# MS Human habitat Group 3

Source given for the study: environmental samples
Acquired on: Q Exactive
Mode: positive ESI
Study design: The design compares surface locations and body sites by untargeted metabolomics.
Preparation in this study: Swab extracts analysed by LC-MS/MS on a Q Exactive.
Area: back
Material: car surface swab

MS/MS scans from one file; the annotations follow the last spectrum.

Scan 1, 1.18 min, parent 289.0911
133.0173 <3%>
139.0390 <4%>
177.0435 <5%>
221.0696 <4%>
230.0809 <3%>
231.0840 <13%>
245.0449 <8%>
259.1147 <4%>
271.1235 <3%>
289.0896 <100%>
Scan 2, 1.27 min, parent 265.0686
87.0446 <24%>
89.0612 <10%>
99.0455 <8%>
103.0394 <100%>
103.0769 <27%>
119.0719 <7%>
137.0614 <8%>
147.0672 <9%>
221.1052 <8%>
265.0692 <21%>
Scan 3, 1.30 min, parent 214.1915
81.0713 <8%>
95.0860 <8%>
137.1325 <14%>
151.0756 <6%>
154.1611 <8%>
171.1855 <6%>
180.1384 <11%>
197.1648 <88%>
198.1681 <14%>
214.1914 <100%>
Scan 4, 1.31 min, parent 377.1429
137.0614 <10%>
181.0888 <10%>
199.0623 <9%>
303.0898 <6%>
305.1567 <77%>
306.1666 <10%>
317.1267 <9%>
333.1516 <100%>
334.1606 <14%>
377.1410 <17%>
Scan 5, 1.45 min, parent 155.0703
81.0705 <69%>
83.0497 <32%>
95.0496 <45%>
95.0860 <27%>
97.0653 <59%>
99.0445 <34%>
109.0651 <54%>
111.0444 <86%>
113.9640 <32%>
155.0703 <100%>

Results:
1 (289.0911): Unassigned.
2 (265.0686): C11H14NaO6+; most likely C11H14O6 as [M+Na]+. No structure assigned. Likely class: Organooxygen compounds. Another ion of the same compound would help confirm this.
Annotated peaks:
87.0446 C4H7O2+
103.0394 C4H7O3+
265.0692 C11H14NaO6+ precursor
3 (214.1915): C11H24N3O+; most likely C11H23N3O as [M+H]+. No structure assigned.
Annotated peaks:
95.0860 C7H11+
137.1325 C10H17+ (CH7N3O lost)
171.1855 C10H23N2+ (HNCO lost)
197.1648 C11H21N2O+ (NH3 lost)
214.1914 C11H24N3O+ precursor
Possible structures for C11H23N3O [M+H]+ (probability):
0.23 (5-amino-1,3,3-trimethylcyclohexyl)methylurea, CC1(C)CC(N)CC(C)(CNC(N)=O)C1
0.04 [3-(aminomethyl)-3,5,5-trimethylcyclohexyl]urea, CC1(C)CC(NC(N)=O)CC(C)(CN)C1
0.73 none of these
4 (377.1429): Not annotated.
5 (155.0703): The ion is C8H11O3+. May be an in-source fragment.
Annotated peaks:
81.0705 C6H9+ (C2H2O3 lost)
83.0497 C5H7O+ (C3H4O2 lost)
95.0496 C6H7O+ (C2H4O2 lost)
97.0653 C6H9O+ (C2H2O2 lost)
99.0445 C5H7O2+ (C3H4O lost)
109.0651 C7H9O+ (CH2O2 lost)
111.0444 C6H7O2+ (C2H4O lost)
155.0703 C8H11O3+ precursor
